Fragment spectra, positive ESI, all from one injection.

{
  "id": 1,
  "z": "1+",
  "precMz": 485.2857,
  "msms": {"51.917": 3,"67.055": 4,"70.029": 4,"79.054": [5, "C6H7+"],"81.070": [7, "C6H9+"],"87.055": [6, "C3H7N2O+"],"93.069": [5, "C7H9+"],"95.085": [6, "C7H11+"],"107.085": [7, "C8H11+"],"113.071": [4, "C5H9N2O+"],"121.101": [9, "C9H13+"],"131.085": 3,"133.061": [15, "C4H9N2O3+"],"133.101": [4, "C10H13+"],"135.117": [7, "C10H15+"],"139.050": 4,"142.050": [8, "C6H8NO3+"],"145.101": [5, "C11H13+"],"147.116": [5, "C11H15+"],"157.061": [4, "C6H9N2O3+"],"159.076": [21, "C6H11N2O3+"],"185.056": [20, "C7H9N2O4+"],"185.091": 3,"187.148": 3,"263.200": [9, "C17H27O2+"],"299.201": 6,"368.220": 6,"386.234": [11, "C23H32NO4+ (CH9NO4 lost)"],"404.241": 5,"449.264": [16, "C24H37N2O6+ (2 H2O lost)"],"467.276": [100, "C24H39N2O7+ (H2O lost)"]}
}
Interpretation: Best ion formula, uncertain: C24H41N2O8+. Confidence 0.76. Elutes at 8.6 min. Energy setting: 32.

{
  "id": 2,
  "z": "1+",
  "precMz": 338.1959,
  "msms": {"84.082": 2,"99.080": [5, "C6H11O+"],"132.081": [9, "C9H10N+"],"160.076": [8, "C10H10NO+"],"164.070": [8, "C9H10NO2+"],"206.081": [11, "C11H12NO3+"],"218.866": 2,"219.870": 3,"246.185": [17, "C16H24NO+ (C2H4O4 lost)"],"274.182": 6,"278.175": [3, "C16H24NO3+ (C2H4O2 lost)"],"302.176": [9, "C18H24NO3+ (2 H2O lost)"],"320.185": [48, "C18H26NO4+ (H2O lost)"],"320.253": 1,"338.196": [100, "precursor"]}
}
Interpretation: C18H28NO5+; most likely C18H27NO5 as [M+H]+. No structure assigned. Confidence 0.73. Elutes at 8.6 min. Energy setting: 32.

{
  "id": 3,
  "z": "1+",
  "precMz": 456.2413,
  "msms": {"69.070": [9, "C5H9+"],"81.070": [24, "C6H9+"],"85.065": [12, "C5H9O+"],"91.054": [10, "C7H7+"],"93.070": [11, "C7H9+"],"95.086": [14, "C7H11+"],"99.081": [18, "C6H11O+"],"105.070": [12, "C8H9+"],"117.070": [11, "C9H9+"],"119.085": [13, "C9H11+"],"129.070": [12, "C10H9+"],"131.086": [24, "C10H11+"],"133.101": [12, "C10H13+"],"143.086": [14, "C11H11+"],"145.101": [25, "C11H13+"],"148.043": [22, "C5H10NO2S+"],"155.085": [11, "C12H11+"],"157.101": [21, "C12H13+"],"159.117": [10, "C12H15+"],"169.102": [15, "C13H13+"],"171.117": [24, "C13H15+"],"183.118": [14, "C14H15+"],"185.135": [12, "C11H21S+"],"187.114": 13,"197.133": [19, "C15H17+"],"201.127": [12, "C14H17O+"],"215.144": [12, "C15H19O+"],"223.148": [10, "C17H19+"],"255.175": [12, "C18H23O+"],"259.169": [18, "C17H23O2+"],"263.179": [15, "C20H23+"],"273.188": [9, "C15H29O2S+"],"281.190": [31, "C20H25O+"],"299.200": [100, "C20H27O2+"],"317.211": [75, "C20H29O3+"],"438.233": 31}
}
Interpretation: The ion is C23H38NO6S+. Confidence 0.99. Elutes at 8.6 min. Energy setting: 32.

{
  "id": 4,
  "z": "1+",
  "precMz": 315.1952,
  "msms": {"67.055": [5, "C5H7+"],"79.054": [5, "C6H7+"],"81.070": [7, "C6H9+"],"91.054": [6, "C7H7+"],"93.070": [6, "C7H9+"],"105.070": [8, "C8H9+"],"117.070": [5, "C9H9+"],"119.086": [4, "C9H11+"],"129.070": [7, "C10H9+"],"131.085": [9, "C10H11+"],"143.086": [8, "C11H11+"],"145.101": [10, "C11H13+"],"147.081": [4, "C10H11O+"],"155.086": [6, "C12H11+"],"157.102": [10, "C12H13+"],"159.081": [5, "C11H11O+"],"159.117": 5,"169.101": [10, "C13H13+"],"171.081": [4, "C12H11O+"],"171.117": [7, "C13H15+"],"173.097": [6, "C12H13O+"],"181.101": [6, "C14H13+"],"183.117": [6, "C14H15+"],"185.096": [9, "C13H13O+"],"187.112": [9, "C13H15O+"],"195.117": [7, "C15H15+"],"199.112": [21, "C14H15O+"],"201.128": [5, "C14H17O+"],"213.127": [7, "C15H17O+"],"217.123": 5,"261.163": 4,"269.192": 6,"279.175": [14, "C20H23O+ (2 H2O lost)"],"287.203": 4,"297.185": [56, "C20H25O2+ (H2O lost)"],"315.196": [100, "precursor"]}
}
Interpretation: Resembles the [M+H-H2O]+ spectrum of prostaglandin J2 (CCCCCC(O)C=CC1=C(C=CCCCCC(=O)O)CCC1=O, m/z 317.2111); the precursor differs by -H2. Ion formula C20H27O3+. The formula is firmer than the structure. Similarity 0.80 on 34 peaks. Elutes at 8.6 min. Energy setting: 32.

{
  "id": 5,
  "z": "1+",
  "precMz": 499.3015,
  "msms": {"79.054": 3,"81.070": [5, "C6H9+"],"84.044": [8, "C4H6NO+"],"93.070": [6, "C7H9+"],"95.086": [5, "C7H11+"],"107.086": 4,"119.086": [4, "C9H11+"],"121.102": [7, "C9H13+"],"130.050": [10, "C5H8NO3+"],"133.101": [4, "C10H13+"],"135.117": [6, "C10H15+"],"136.039": 4,"145.101": [4, "C11H13+"],"147.077": [4, "C5H11N2O3+"],"147.116": 5,"154.049": 3,"156.066": [13, "C7H10NO3+"],"157.061": [7, "C6H9N2O3+"],"171.077": [4, "C7H11N2O3+"],"173.093": [12, "C7H13N2O3+"],"182.045": [12, "C8H8NO4+"],"187.147": 3,"199.072": [7, "C8H11N2O4+"],"263.201": [7, "C17H27O2+"],"299.201": 10,"316.229": 4,"317.212": [4, "C20H29O3+"],"334.238": [5, "C20H32NO3+"],"352.248": [8, "C20H34NO4+"],"382.238": [5, "C24H32NO3+"],"400.252": 7,"463.279": 6,"481.291": [100, "C25H41N2O7+ (H2O lost)"]}
}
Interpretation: C25H43N2O8+; most likely C25H42N2O8 as [M+H]+. No structure assigned. Confidence 0.92. Elutes at 8.6 min. Energy setting: 32.

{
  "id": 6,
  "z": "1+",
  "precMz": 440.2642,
  "msms": {"67.054": [4, "C5H7+"],"70.029": [6, "C3H4NO+"],"79.054": [4, "C6H7+"],"81.070": [7, "C6H9+"],"85.065": [4, "C5H9O+"],"88.039": [5, "C3H6NO2+"],"93.070": [6, "C7H9+"],"95.086": [6, "C7H11+"],"105.070": [4, "C8H9+"],"107.086": [5, "C8H11+"],"112.039": [16, "C5H6NO2+"],"116.034": [68, "C4H6NO3+"],"119.087": 4,"121.101": [10, "C9H13+"],"132.066": [7, "C5H10NO3+"],"133.101": [4, "C10H13+"],"135.117": [7, "C10H15+"],"145.102": [4, "C11H13+"],"147.117": [5, "C11H15+"],"158.045": [48, "C6H8NO4+"],"175.112": [4, "C12H15O+"],"187.147": [4, "C14H19+"],"227.179": [3, "C17H23+"],"245.191": [3, "C17H25O+"],"263.200": [11, "C17H27O2+"],"273.184": 5,"326.160": [4, "C16H24NO6+"],"358.239": [6, "C22H32NO3+ (CH6O4 lost)"],"376.249": [7, "C22H34NO4+ (CH2O2 + H2O lost)"],"394.260": [4, "C22H36NO5+ (CH2O2 lost)"],"404.244": [7, "C23H34NO5+ (2 H2O lost)"],"405.136": 3,"422.147": 5,"422.254": [20, "C23H36NO6+ (H2O lost)"],"423.148": 9,"440.265": [100, "precursor"]}
}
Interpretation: Best ion formula, uncertain: C23H38NO7+. Confidence 0.86. Elutes at 8.6 min. Energy setting: 32.

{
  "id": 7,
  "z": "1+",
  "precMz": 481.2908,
  "msms": {"79.055": [4, "C6H7+"],"81.070": [6, "C6H9+"],"84.044": [10, "C4H6NO+"],"93.070": [7, "C7H9+"],"95.086": [6, "C7H11+"],"105.070": [4, "C8H9+"],"107.086": [6, "C8H11+"],"119.086": [4, "C9H11+"],"121.102": [6, "C9H13+"],"130.050": [12, "C5H8NO3+"],"131.086": [4, "C10H11+"],"133.102": [5, "C10H13+"],"135.117": [7, "C10H15+"],"136.039": [6, "C7H6NO2+"],"145.102": [5, "C11H13+"],"147.117": [5, "C11H15+"],"154.049": [5, "C7H8NO3+"],"156.065": [10, "C7H10NO3+"],"157.061": [8, "C6H9N2O3+"],"171.080": [4, "C12H11O+"],"171.113": [4, "C8H15N2O2+"],"173.093": [11, "C7H13N2O3+"],"182.045": [14, "C8H8NO4+"],"187.149": [3, "C14H19+"],"199.072": [6, "C8H11N2O4+"],"201.127": [4, "C14H17O+"],"263.201": [6, "C17H27O2+"],"299.201": [12, "C20H27O2+"],"316.227": [6, "C20H30NO2+"],"317.210": 5,"334.237": 7,"352.249": [10, "C20H34NO4+"],"382.238": [6, "C24H32NO3+ (CH9NO4 lost)"],"400.247": [9, "C24H34NO4+ (CH7NO3 lost)"],"463.282": [8, "C25H39N2O6+ (H2O lost)"],"481.291": [100, "precursor"]}
}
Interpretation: Best ion formula, uncertain: C25H41N2O7+. Confidence 0.76. Co-elutes with scan 5, which gives this ion as a fragment: possibly formed in the source. Elutes at 8.7 min. Energy setting: 32.

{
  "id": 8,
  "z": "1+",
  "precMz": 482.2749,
  "msms": {"79.054": [4, "C6H7+"],"81.070": [7, "C6H9+"],"84.045": [7, "C4H6NO+"],"85.065": [3, "C5H9O+"],"91.054": [3, "C7H7+"],"93.070": [7, "C7H9+"],"95.086": [5, "C7H11+"],"105.070": [3, "C8H9+"],"107.085": [5, "C8H11+"],"108.044": [5, "C6H6NO+"],"119.086": [4, "C9H11+"],"121.101": [7, "C9H13+"],"130.050": [3, "C5H8NO3+"],"133.101": [4, "C10H13+"],"135.116": [6, "C10H15+"],"136.040": [7, "C7H6NO2+"],"145.101": [5, "C11H13+"],"147.117": [5, "C11H15+"],"154.050": [12, "C7H8NO3+"],"171.117": [3, "C13H15+"],"174.076": [5, "C7H12NO4+"],"182.045": [21, "C8H8NO4+"],"187.148": [4, "C14H19+"],"200.055": [23, "C8H10NO5+"],"201.124": 5,"245.189": [4, "C17H25O+"],"263.201": [8, "C17H27O2+"],"273.184": [5, "C18H25O2+"],"299.200": [8, "C20H27O2+"],"382.237": [5, "C24H32NO3+"],"400.249": [5, "C24H34NO4+ (CH6O4 lost)"],"418.260": [5, "C24H36NO5+ (CH2O2 + H2O lost)"],"436.266": 4,"446.249": 3,"464.264": [16, "C25H38NO7+ (H2O lost)"],"482.276": [100, "precursor"]}
}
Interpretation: Best ion formula, uncertain: C25H40NO8+. Confidence 0.78. Elutes at 8.7 min. Energy setting: 32.

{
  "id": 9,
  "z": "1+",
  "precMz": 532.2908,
  "msms": {"79.054": 3,"81.070": [6, "C6H9+"],"91.054": 4,"93.070": [5, "C7H9+"],"95.086": [5, "C7H11+"],"105.070": [5, "C8H9+"],"107.049": 4,"117.070": [5, "C9H9+"],"119.086": [8, "C9H11+"],"121.101": 3,"131.085": [5, "C10H11+"],"133.101": [5, "C10H13+"],"136.075": 4,"145.101": [7, "C11H13+"],"159.117": [6, "C12H15+"],"160.077": [7, "C10H10NO+"],"162.091": [5, "C10H12NO+"],"165.055": [4, "C9H9O3+"],"169.101": [4, "C13H13+"],"185.132": [7, "C14H17+"],"188.070": [13, "C11H10NO2+"],"206.081": [6, "C11H12NO3+"],"208.096": [8, "C11H14NO3+"],"225.163": 4,"234.076": [37, "C12H12NO4+"],"243.175": 3,"261.188": 6,"478.259": [4, "C29H36NO5+ (3 H2O lost)"],"496.269": [21, "C29H38NO6+ (2 H2O lost)"],"514.281": [100, "C29H40NO7+ (H2O lost)"]}
}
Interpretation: Best ion formula, uncertain: C29H42NO8+. Confidence 0.83. Elutes at 8.7 min. Energy setting: 32.

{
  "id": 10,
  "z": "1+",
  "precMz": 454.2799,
  "msms": {"74.060": 3,"81.070": 3,"84.045": [9, "C4H6NO+"],"93.070": 3,"102.055": [6, "C4H8NO2+"],"121.101": [4, "C9H13+"],"126.055": [6, "C6H8NO2+"],"130.050": [100, "C5H8NO3+"],"135.116": 4,"146.082": [4, "C6H12NO3+"],"172.061": [16, "C7H10NO4+"],"263.201": [5, "C17H27O2+"],"436.272": 8,"454.281": [56, "precursor"]}
}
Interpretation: Best ion formula, uncertain: C24H40NO7+. Confidence 0.76. Elutes at 8.8 min. Energy setting: 32.

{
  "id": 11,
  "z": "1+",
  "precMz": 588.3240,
  "msms": {"60.045": [6, "C2H6NO+"],"72.081": [17, "C4H10N+"],"84.044": [23, "C4H6NO+"],"84.081": [20, "C5H10N+"],"86.097": [100, "C5H12N+"],"88.040": [5, "C3H6NO2+"],"101.071": [10, "C4H9N2O+"],"102.056": [14, "C4H8NO2+"],"105.066": [7, "C3H9N2O2+"],"110.071": [26, "C5H8N3+"],"129.102": [26, "C6H13N2O+"],"130.051": 6,"130.105": 4,"136.076": [23, "C8H10NO+"],"141.065": [7, "C6H9N2O2+"],"159.076": [6, "C6H11N2O3+"],"181.062": [13, "C8H9N2O3+"],"199.072": [8, "C8H11N2O4+"],"199.182": 10,"216.101": [4, "C13H14NO2+"],"217.082": [45, "C8H13N2O5+"],"231.172": 10,"245.076": [87, "C9H13N2O6+"],"330.166": [6, "C14H24N3O6+"],"358.161": [68, "C15H24N3O7+"],"371.215": 4,"471.245": [10, "C21H35N4O8+"]}
}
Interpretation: C26H46N5O10+; most likely C26H45N5O10 as [M+H]+. No structure assigned. Confidence 0.98. Elutes at 8.8 min. Energy setting: 32.

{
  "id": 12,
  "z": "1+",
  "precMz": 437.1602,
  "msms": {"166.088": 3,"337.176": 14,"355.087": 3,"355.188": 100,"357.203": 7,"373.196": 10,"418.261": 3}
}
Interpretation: No annotation. Elutes at 8.8 min. Energy setting: 32.

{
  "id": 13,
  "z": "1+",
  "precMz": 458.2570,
  "msms": {"67.054": [7, "C5H7+"],"81.070": [12, "C6H9+"],"85.065": [9, "C5H9O+"],"91.055": [5, "C7H7+"],"93.070": [9, "C7H9+"],"95.086": [10, "C7H11+"],"105.070": [12, "C8H9+"],"107.085": [7, "C8H11+"],"111.081": [6, "C7H11O+"],"117.070": [8, "C9H9+"],"119.085": [9, "C9H11+"],"129.071": [5, "C10H9+"],"131.086": [20, "C10H11+"],"133.101": [10, "C10H13+"],"143.085": [8, "C11H11+"],"145.101": [24, "C11H13+"],"147.118": [9, "C11H15+"],"148.043": [19, "C5H10NO2S+"],"157.102": 7,"159.117": [15, "C12H15+"],"171.116": [10, "C13H15+"],"173.132": [10, "C13H17+"],"183.117": [5, "C14H15+"],"185.133": [11, "C14H17+"],"189.128": [5, "C13H17O+"],"199.152": [6, "C12H23S+"],"203.143": [5, "C14H19O+"],"219.139": [5, "C14H19O2+"],"259.163": 5,"261.184": [19, "C17H25O2+"],"265.195": [8, "C20H25+"],"283.205": [23, "C20H27O+"],"301.216": [100, "C20H29O2+"],"319.227": [46, "C20H31O3+"],"440.245": [22, "C23H38NO5S+ (H2O lost)"],"458.258": [33, "precursor"]}
}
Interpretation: The ion is C23H40NO6S+. Confidence 0.99. Elutes at 8.8 min. Energy setting: 32.

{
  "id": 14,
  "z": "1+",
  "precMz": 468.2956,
  "msms": {"50.029": 3,"81.070": [4, "C6H9+"],"93.070": 4,"95.086": 3,"98.096": 4,"119.086": [7, "C9H11+"],"124.076": [16, "C7H10NO+"],"131.087": 4,"133.101": 3,"142.086": [8, "C7H12NO2+"],"144.102": [4, "C7H14NO2+"],"145.102": [4, "C11H13+"],"159.116": 4,"169.103": 3,"170.081": [35, "C8H12NO3+"],"170.112": 3,"185.134": 4,"208.884": 6,"225.163": 4,"261.186": [4, "C17H25O2+"],"280.940": 5,"308.934": 3,"414.263": [5, "C25H36NO4+ (3 H2O lost)"],"432.277": 19,"450.285": [100, "C25H40NO6+ (H2O lost)"]}
}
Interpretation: The ion is C25H42NO7+. Confidence 0.97. Elutes at 8.8 min. Energy setting: 32.

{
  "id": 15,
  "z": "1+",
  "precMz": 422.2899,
  "msms": {"69.070": 1,"70.065": [3, "C4H8N+"],"79.054": 1,"81.070": [2, "C6H9+"],"95.086": 1,"105.069": 1,"131.087": 2,"159.119": 1,"162.093": 2,"250.178": 1,"260.165": 1,"306.208": [2, "C18H28NO3+"],"358.273": 2,"368.261": 2,"376.282": 9,"386.268": [6, "C24H36NO3+ (2 H2O lost)"],"404.279": [38, "C24H38NO4+ (H2O lost)"],"404.401": 2,"422.290": [100, "precursor"]}
}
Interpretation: The ion is C24H40NO5+. Confidence 0.99. Elutes at 8.8 min. Energy setting: 32.

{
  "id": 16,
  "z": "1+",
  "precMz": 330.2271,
  "msms": {"60.081": [6, "C3H10N+"],"67.054": [13, "C5H7+"],"85.028": [7, "C4H5O2+"],"109.101": [73, "C8H13+"],"127.112": [38, "C8H15O+"],"144.102": [3, "C7H14NO2+"],"145.049": [4, "C6H9O4+"],"271.154": [9, "C14H23O5+ (C3H9N lost)"],"330.227": [100, "precursor"]}
}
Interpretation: The ion is C17H32NO5+. Confidence 1.00. Elutes at 8.8 min. Energy setting: 32.

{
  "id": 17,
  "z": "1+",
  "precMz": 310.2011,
  "msms": {"79.054": [5, "C6H7+"],"85.029": [100, "C4H5O2+"],"93.070": [6, "C7H9+"],"99.022": 4,"105.070": [6, "C8H9+"],"110.071": 9,"121.102": [11, "C9H13+"],"131.086": [6, "C10H11+"],"136.076": [5, "C8H10NO+"],"149.097": [7, "C10H13O+"],"157.051": [7, "C7H9O4+"],"208.882": 8,"216.195": 5,"218.865": 5,"251.130": 18,"263.900": 5,"264.872": 6,"296.917": 4,"310.203": [84, "precursor"]}
}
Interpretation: The ion is C17H28NO4+. Class: Fatty Acyls. Confidence 1.00. Elutes at 8.8 min. Energy setting: 32.

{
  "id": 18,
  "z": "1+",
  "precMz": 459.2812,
  "msms": {"72.081": [57, "C4H10N+"],"86.097": [20, "C5H12N+"],"132.102": [8, "C6H14NO2+"],"141.103": [6, "C7H13N2O+"],"156.102": [9, "C8H14NO2+"],"183.114": 5,"201.081": 4,"201.123": [100, "C9H17N2O3+"],"229.119": [68, "C10H17N2O4+"],"231.170": [47, "C11H23N2O3+"],"328.187": [16, "C15H26N3O5+"]}
}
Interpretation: C21H39N4O7+; most likely C21H38N4O7 as [M+H]+. No structure assigned. Confidence 0.91. Elutes at 8.8 min. Energy setting: 32.

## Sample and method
Sample origin: Homo sapiens
Instrument: Thermo Q Exactive HF-X Orbitrap
Sample: birth outcome: Not-live birth; clinical group: normal semen quality; material: seminal plasma; seminal quality: NSQ; chromatography: Reversed phase; Acquity UPLC HSS T3 C18 (100 x 2.1mm, 1.8um)
Study: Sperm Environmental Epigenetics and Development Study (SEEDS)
